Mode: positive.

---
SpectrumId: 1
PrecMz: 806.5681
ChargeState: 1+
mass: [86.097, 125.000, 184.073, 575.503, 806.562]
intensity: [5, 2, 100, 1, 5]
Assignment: [M+H]+ of PC 38:6, C46H80NO8P. Estimated probability 0.97. Eluted at 14.8 min. Collision energy 25.
Assigned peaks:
  806.562: C46H81NO8P+ (precursor)
  184.073: C5H15NO4P+
  86.097: C5H12N+

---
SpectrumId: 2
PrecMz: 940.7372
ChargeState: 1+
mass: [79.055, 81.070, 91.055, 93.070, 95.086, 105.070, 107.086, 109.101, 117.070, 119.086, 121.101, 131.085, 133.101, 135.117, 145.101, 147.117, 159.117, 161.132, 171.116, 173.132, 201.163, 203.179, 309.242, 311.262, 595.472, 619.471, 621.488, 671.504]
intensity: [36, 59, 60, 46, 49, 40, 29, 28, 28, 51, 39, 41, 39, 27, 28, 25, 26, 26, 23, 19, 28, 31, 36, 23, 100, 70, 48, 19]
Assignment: Ion formula C61H98NO6+; adduct and structure open. Class: Glycerolipids. Estimated probability 1.00. Eluted at 14.8 min. Collision energy 25.
Assigned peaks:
  671.504: C45H67O4+
  621.488: C41H65O4+
  619.471: C41H63O4+
  595.472: C39H63O4+
  311.262: C22H33N+•
  309.242: C19H33O3+
  203.179: C15H23+
  201.163: C15H21+
  173.132: C13H17+
  171.116: C13H15+
  161.132: C12H17+
  159.117: C12H15+
  147.117: C11H15+
  145.101: C11H13+
  135.117: C10H15+
  133.101: C10H13+
  131.085: C10H11+
  121.101: C9H13+
  119.086: C9H11+
  117.070: C9H9+
  109.101: C8H13+
  107.086: C8H11+
  105.070: C8H9+
  95.086: C7H11+
  93.070: C7H9+
  91.055: C7H7+
  81.070: C6H9+
  79.055: C6H7+

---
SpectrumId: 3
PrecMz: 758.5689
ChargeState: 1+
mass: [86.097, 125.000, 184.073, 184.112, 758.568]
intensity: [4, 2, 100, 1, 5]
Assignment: [M+H]+ of PC 34:2, C42H80NO8P. Estimated probability 0.99. Eluted at 14.8 min. Collision energy 25.
Assigned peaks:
  758.568: C42H81NO8P+ (precursor)
  184.073: C5H15NO4P+

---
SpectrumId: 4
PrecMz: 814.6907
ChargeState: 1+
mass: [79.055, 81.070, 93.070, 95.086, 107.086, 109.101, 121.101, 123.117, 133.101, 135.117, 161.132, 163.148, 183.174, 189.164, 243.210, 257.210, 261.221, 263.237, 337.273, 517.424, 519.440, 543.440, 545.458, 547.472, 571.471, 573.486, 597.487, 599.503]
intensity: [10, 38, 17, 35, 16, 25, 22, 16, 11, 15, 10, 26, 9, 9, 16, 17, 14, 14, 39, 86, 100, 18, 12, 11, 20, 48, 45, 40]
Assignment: Lipid: TG 48:5 (C51H88O6, [M+NH4]+). Eluted at 14.8 min. Collision energy 25.
Assigned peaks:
  599.503: C39H67O4+
  597.487: C39H65O4+
  573.486: C37H65O4+
  571.471: C37H63O4+
  547.472: C35H63O4+
  545.458: C35H61O4+
  543.440: C35H59O4+
  519.440: C33H59O4+
  517.424: C33H57O4+
  337.273: C21H37O3+
  263.237: C18H31O+
  261.221: C18H29O+
  243.210: C18H27+
  189.164: C14H21+
  183.174: C12H23O+
  163.148: C12H19+
  161.132: C12H17+
  135.117: C10H15+
  133.101: C10H13+
  123.117: C9H15+
  121.101: C9H13+
  109.101: C8H13+
  107.086: C8H11+
  95.086: C7H11+
  93.070: C7H9+
  81.070: C6H9+
  79.055: C6H7+

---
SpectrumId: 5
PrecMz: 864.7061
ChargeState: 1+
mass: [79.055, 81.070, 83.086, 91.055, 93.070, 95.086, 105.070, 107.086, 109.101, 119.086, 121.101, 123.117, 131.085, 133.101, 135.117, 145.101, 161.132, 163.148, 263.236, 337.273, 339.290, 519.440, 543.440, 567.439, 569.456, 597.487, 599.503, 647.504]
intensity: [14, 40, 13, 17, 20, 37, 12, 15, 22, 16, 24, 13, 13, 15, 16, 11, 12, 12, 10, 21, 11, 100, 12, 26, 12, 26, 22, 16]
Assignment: Level 3: TG 52:8 | C55H90O6 | [M+NH4]+. Eluted at 14.8 min. Collision energy 25.
Assigned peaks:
  647.504: C43H67O4+
  599.503: C39H67O4+
  597.487: C39H65O4+
  569.456: C37H61O4+
  543.440: C35H59O4+
  519.440: C33H59O4+
  339.290: C21H39O3+
  337.273: C21H37O3+
  263.236: C18H31O+
  163.148: C12H19+
  161.132: C12H17+
  145.101: C11H13+
  135.117: C10H15+
  133.101: C10H13+
  131.085: C10H11+
  123.117: C9H15+
  121.101: C9H13+
  119.086: C9H11+
  109.101: C8H13+
  107.086: C8H11+
  105.070: C8H9+
  95.086: C7H11+
  93.070: C7H9+
  91.055: C7H7+
  83.086: C6H11+
  81.070: C6H9+
  79.055: C6H7+

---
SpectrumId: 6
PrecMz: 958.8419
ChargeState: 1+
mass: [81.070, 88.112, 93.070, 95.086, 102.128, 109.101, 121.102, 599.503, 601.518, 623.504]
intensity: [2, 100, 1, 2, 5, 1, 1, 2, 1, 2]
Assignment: No annotation. Eluted at 14.8 min. Collision energy 25.

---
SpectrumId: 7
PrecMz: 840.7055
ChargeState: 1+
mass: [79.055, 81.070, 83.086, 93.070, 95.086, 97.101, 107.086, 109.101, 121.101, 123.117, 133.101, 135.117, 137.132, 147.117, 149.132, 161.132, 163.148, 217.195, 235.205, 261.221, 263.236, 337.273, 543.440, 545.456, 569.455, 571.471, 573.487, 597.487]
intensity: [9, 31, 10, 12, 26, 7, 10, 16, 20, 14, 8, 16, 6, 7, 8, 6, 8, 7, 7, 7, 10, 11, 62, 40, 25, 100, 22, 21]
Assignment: [M+NH4]+ of TG 50:6, C53H90O6 (rule-based lipid annotation). Only the total of carbons and double bonds is known. Eluted at 14.8 min. Collision energy 25.
Assigned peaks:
  597.487: C39H65O4+
  573.487: C37H65O4+
  571.471: C37H63O4+
  569.455: C37H61O4+
  545.456: C35H61O4+
  543.440: C35H59O4+
  261.221: C18H29O+
  235.205: C16H27O+
  217.195: C16H25+
  163.148: C12H19+
  161.132: C12H17+
  149.132: C11H17+
  147.117: C11H15+
  137.132: C10H17+
  135.117: C10H15+
  133.101: C10H13+
  123.117: C9H15+
  121.101: C9H13+
  109.101: C8H13+
  107.086: C8H11+
  97.101: C7H13+
  95.086: C7H11+
  93.070: C7H9+
  83.086: C6H11+
  81.070: C6H9+
  79.055: C6H7+

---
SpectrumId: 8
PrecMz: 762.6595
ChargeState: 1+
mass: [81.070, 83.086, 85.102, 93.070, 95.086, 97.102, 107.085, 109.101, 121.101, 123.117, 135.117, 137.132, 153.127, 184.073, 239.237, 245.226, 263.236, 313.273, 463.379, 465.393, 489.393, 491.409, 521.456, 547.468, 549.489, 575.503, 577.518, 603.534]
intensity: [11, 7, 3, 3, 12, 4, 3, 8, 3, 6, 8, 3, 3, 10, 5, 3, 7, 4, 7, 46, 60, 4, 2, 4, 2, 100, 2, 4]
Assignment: Lipid: TG 44:3 (C47H84O6, [M+NH4]+). Eluted at 14.8 min. Collision energy 25.
Assigned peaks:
  575.503: C37H67O4+ (loss of C10H21NO2)
  489.393: C31H53O4+
  465.393: C29H53O4+
  463.379: C29H51O4+
  313.273: C19H37O3+
  239.237: C16H31O+
  135.117: C10H15+
  123.117: C9H15+
  109.101: C8H13+
  95.086: C7H11+
  83.086: C6H11+
  81.070: C6H9+

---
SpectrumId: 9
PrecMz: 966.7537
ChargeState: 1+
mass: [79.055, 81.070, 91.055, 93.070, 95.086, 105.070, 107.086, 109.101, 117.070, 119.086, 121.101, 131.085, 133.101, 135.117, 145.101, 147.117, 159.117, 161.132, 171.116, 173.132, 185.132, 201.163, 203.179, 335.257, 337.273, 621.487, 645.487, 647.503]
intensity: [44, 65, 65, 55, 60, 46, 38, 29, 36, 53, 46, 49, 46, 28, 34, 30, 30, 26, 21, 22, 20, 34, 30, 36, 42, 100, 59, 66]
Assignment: Ion formula C61H101NNaO6+; adduct and structure open. Another ion of the same compound would help confirm this. Estimated probability 0.94. Eluted at 14.8 min. Collision energy 25.
Assigned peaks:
  203.179: C15H23+
  201.163: C15H21+
  185.132: C14H17+
  173.132: C13H17+
  171.116: C13H15+
  161.132: C12H17+
  159.117: C12H15+
  147.117: C11H15+
  145.101: C11H13+
  135.117: C10H15+
  133.101: C10H13+
  131.085: C10H11+
  121.101: C9H13+
  119.086: C9H11+
  117.070: C9H9+
  109.101: C8H13+
  107.086: C8H11+
  105.070: C8H9+
  95.086: C7H11+
  93.070: C7H9+
  91.055: C7H7+
  81.070: C6H9+
  79.055: C6H7+

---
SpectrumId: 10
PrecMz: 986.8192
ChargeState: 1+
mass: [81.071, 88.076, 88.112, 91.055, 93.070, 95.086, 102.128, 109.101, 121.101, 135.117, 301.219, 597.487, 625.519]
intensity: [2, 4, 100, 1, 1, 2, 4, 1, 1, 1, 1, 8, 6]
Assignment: Not annotated. Eluted at 14.8 min. Collision energy 25.

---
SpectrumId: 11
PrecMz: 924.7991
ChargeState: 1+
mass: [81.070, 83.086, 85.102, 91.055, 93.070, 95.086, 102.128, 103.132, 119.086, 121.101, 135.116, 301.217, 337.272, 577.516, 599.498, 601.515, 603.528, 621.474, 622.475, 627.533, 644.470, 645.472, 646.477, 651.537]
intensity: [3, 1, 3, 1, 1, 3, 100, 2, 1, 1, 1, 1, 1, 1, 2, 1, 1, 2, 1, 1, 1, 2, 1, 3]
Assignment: Ion formula C59H106NO6+; adduct and structure open. Class: Glycerolipids. Estimated probability 0.97. Eluted at 14.8 min. Collision energy 25.

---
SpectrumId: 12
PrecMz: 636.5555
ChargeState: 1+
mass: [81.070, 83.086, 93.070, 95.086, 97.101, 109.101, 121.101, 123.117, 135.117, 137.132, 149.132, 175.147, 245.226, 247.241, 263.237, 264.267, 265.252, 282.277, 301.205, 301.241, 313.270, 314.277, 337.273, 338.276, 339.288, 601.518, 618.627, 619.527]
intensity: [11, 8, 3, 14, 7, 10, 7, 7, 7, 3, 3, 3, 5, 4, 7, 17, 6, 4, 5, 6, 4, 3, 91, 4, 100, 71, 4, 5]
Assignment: Lipid: DG 18:1_18:2 (C39H70O5, [M+NH4]+). Eluted at 14.8 min. Collision energy 25.
Assigned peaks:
  601.518: C39H69O4+ (loss of H2O + NH3)
  339.288: C21H39O3+
  337.273: C21H37O3+
  265.252: C18H33O+
  263.237: C18H31O+
  245.226: C18H29+
  135.117: C10H15+
  123.117: C9H15+
  121.101: C9H13+
  109.101: C8H13+
  97.101: C7H13+
  95.086: C7H11+
  83.086: C6H11+
  81.070: C6H9+

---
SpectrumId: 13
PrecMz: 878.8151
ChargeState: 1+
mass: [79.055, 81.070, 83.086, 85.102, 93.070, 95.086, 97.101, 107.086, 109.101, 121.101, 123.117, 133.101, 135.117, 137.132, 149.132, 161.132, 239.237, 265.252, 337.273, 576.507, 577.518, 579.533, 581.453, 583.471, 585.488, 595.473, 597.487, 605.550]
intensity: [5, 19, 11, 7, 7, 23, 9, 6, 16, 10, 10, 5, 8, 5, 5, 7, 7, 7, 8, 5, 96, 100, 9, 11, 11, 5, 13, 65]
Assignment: [M+NH4]+ of TG 52:1, C55H104O6 (rule-based lipid annotation). Sum composition; the individual chains are not resolved. Eluted at 14.9 min. Collision energy 25.
Assigned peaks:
  605.550: C39H73O4+
  579.533: C37H71O4+
  577.518: C37H69O4+
  337.273: C21H37O3+
  265.252: C18H33O+
  239.237: C16H31O+
  161.132: C12H17+
  149.132: C11H17+
  137.132: C10H17+
  135.117: C10H15+
  133.101: C10H13+
  123.117: C9H15+
  121.101: C9H13+
  109.101: C8H13+
  107.086: C8H11+
  97.101: C7H13+
  95.086: C7H11+
  93.070: C7H9+
  85.102: C6H13+
  83.086: C6H11+
  81.070: C6H9+
  79.055: C6H7+

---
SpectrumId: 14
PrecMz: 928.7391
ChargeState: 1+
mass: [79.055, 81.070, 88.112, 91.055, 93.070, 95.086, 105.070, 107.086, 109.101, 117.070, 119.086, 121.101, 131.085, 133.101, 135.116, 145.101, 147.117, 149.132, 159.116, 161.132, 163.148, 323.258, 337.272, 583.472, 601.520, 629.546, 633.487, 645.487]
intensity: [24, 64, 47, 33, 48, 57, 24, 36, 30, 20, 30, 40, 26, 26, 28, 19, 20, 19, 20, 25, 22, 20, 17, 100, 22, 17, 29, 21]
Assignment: Ion formula C60H98NO6+; adduct and structure open. Class: Glycerolipids. Estimated probability 0.98. Eluted at 14.9 min. Collision energy 25.
Assigned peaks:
  645.487: C43H65O4+
  633.487: C42H65O4+
  601.520: C39H69O4+
  583.472: C38H63O4+
  323.258: C20H35O3+
  163.148: C12H19+
  159.116: C12H15+
  149.132: C11H17+
  147.117: C11H15+
  145.101: C11H13+
  135.116: C10H15+
  133.101: C10H13+
  131.085: C10H11+
  121.101: C9H13+
  119.086: C9H11+
  117.070: C9H9+
  109.101: C8H13+
  107.086: C8H11+
  105.070: C8H9+
  95.086: C7H11+
  93.070: C7H9+
  91.055: C7H7+
  81.070: C6H9+
  79.055: C6H7+

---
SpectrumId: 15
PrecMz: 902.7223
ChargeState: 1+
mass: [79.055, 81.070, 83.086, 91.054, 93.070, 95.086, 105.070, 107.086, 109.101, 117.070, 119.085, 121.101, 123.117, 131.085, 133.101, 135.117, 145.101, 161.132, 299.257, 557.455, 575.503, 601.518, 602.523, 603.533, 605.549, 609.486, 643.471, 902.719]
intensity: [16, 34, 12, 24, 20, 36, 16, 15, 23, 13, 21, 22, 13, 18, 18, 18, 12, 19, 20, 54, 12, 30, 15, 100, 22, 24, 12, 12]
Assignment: [M+NH4]+ of TG 55:10, C58H92O6 (rule-based lipid annotation). Only the total of carbons and double bonds is known. Eluted at 14.9 min. Collision energy 25.
Assigned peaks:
  902.719: C58H96NO6+ (precursor)
  643.471: C43H63O4+
  605.549: C39H73O4+
  603.533: C39H71O4+
  601.518: C39H69O4+
  575.503: C37H67O4+
  299.257: C18H35O3+
  161.132: C12H17+
  145.101: C11H13+
  135.117: C10H15+
  133.101: C10H13+
  131.085: C10H11+
  123.117: C9H15+
  121.101: C9H13+
  119.085: C9H11+
  117.070: C9H9+
  109.101: C8H13+
  107.086: C8H11+
  105.070: C8H9+
  95.086: C7H11+
  93.070: C7H9+
  91.054: C7H7+
  83.086: C6H11+
  81.070: C6H9+
  79.055: C6H7+

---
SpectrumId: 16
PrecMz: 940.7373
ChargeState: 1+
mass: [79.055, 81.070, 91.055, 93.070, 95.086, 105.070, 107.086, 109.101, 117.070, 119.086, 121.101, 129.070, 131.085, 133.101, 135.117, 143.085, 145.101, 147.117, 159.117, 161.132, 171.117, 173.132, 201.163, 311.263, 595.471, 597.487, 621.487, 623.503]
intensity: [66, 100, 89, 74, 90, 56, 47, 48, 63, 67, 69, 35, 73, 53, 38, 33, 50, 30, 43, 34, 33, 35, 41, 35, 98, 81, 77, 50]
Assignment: Ion formula C61H98NO6+; adduct and structure open. Class: Glycerolipids. Estimated probability 1.00. Eluted at 14.9 min. Collision energy 25.
Assigned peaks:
  623.503: C41H67O4+
  621.487: C41H65O4+
  597.487: C39H65O4+
  595.471: C39H63O4+
  201.163: C15H21+
  173.132: C13H17+
  171.117: C13H15+
  161.132: C12H17+
  159.117: C12H15+
  147.117: C11H15+
  145.101: C11H13+
  143.085: C11H11+
  135.117: C10H15+
  133.101: C10H13+
  131.085: C10H11+
  129.070: C10H9+
  121.101: C9H13+
  119.086: C9H11+
  117.070: C9H9+
  109.101: C8H13+
  107.086: C8H11+
  105.070: C8H9+
  95.086: C7H11+
  93.070: C7H9+
  91.055: C7H7+
  81.070: C6H9+
  79.055: C6H7+

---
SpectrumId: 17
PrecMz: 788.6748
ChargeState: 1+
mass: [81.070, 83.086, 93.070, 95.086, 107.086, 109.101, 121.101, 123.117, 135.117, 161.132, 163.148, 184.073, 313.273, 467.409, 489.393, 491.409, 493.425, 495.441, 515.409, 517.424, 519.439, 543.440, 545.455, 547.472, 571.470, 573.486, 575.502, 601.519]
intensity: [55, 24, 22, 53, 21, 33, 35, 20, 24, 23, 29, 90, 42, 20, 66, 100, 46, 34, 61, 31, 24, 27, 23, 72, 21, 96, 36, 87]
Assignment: Lipid: TG 46:4 (C49H86O6, [M+NH4]+). Eluted at 14.9 min. Collision energy 25.
Assigned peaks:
  601.519: C39H69O4+ (loss of C10H21NO2)
  575.502: C37H67O4+
  573.486: C37H65O4+
  547.472: C35H63O4+
  545.455: C35H61O4+
  543.440: C35H59O4+
  517.424: C33H57O4+
  515.409: C33H55O4+
  495.441: C31H59O4+
  493.425: C31H57O4+
  491.409: C31H55O4+
  489.393: C31H53O4+
  467.409: C29H55O4+
  163.148: C12H19+
  161.132: C12H17+
  135.117: C10H15+
  123.117: C9H15+
  121.101: C9H13+
  109.101: C8H13+
  107.086: C8H11+
  95.086: C7H11+
  93.070: C7H9+
  83.086: C6H11+
  81.070: C6H9+

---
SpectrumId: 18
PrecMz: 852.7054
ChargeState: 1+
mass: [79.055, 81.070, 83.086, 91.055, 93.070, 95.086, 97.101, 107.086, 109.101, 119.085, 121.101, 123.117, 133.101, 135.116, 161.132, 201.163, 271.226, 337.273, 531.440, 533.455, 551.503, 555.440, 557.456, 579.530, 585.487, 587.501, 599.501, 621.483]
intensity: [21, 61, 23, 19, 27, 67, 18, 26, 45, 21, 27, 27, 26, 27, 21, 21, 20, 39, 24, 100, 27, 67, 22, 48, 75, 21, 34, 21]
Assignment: [M+NH4]+ of TG 51:7, C54H90O6 (rule-based lipid annotation). Eluted at 14.9 min. Collision energy 25.
Assigned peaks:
  585.487: C38H65O4+
  557.456: C36H61O4+
  555.440: C36H59O4+
  551.503: C35H67O4+
  533.455: C34H61O4+
  531.440: C34H59O4+
  337.273: C21H37O3+
  161.132: C12H17+
  135.116: C10H15+
  133.101: C10H13+
  123.117: C9H15+
  121.101: C9H13+
  119.085: C9H11+
  109.101: C8H13+
  107.086: C8H11+
  97.101: C7H13+
  95.086: C7H11+
  93.070: C7H9+
  91.055: C7H7+
  83.086: C6H11+
  81.070: C6H9+
  79.055: C6H7+

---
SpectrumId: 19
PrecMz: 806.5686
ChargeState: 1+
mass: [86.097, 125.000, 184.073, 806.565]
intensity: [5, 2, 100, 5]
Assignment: [M+H]+ of PC 38:6, C46H80NO8P. Estimated probability 0.97. Eluted at 14.9 min. Collision energy 25.
Assigned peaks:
  806.565: C46H81NO8P+ (precursor)
  184.073: C5H15NO4P+
  86.097: C5H12N+

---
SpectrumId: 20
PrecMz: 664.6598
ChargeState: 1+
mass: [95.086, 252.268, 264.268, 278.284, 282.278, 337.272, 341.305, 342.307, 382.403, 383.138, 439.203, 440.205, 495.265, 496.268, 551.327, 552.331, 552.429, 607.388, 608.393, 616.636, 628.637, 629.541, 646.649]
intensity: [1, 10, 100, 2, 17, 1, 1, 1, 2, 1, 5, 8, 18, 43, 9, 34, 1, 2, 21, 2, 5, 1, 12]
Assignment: Cer 18:1;O2/25:0, C43H85NO3, [M+H]+; ceramide by its class-specific fragments. Double-bond positions are not determined. Eluted at 14.9 min. Collision energy 25.
Assigned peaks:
  646.649: C43H84NO2+ (loss of H2O)

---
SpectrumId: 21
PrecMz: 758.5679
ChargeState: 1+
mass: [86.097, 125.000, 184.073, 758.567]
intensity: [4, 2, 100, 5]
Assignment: [M+H]+ of PC 34:2, C42H80NO8P. Estimated probability 0.99. Eluted at 14.9 min. Collision energy 25.
Assigned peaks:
  758.567: C42H81NO8P+ (precursor)
  184.073: C5H15NO4P+

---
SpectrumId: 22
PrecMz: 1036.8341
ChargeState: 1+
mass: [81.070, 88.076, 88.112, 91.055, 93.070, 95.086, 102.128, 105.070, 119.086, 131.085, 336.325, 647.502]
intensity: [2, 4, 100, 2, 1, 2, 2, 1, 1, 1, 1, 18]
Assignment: Unknown. Eluted at 14.9 min. Collision energy 25.

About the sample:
Organism: Mus musculus
Mass spectrometer: Thermo Q Exactive Plus Orbitrap
Sample metadata: material: liver; genotype: wild type; treatment: 24 h fasting, no NAC; method: positive mode, reversed phase C18; chromatography: Reversed phase; ACQUITY UPLC CSH C18 (100 x 2.1mm,1.7um)
Title: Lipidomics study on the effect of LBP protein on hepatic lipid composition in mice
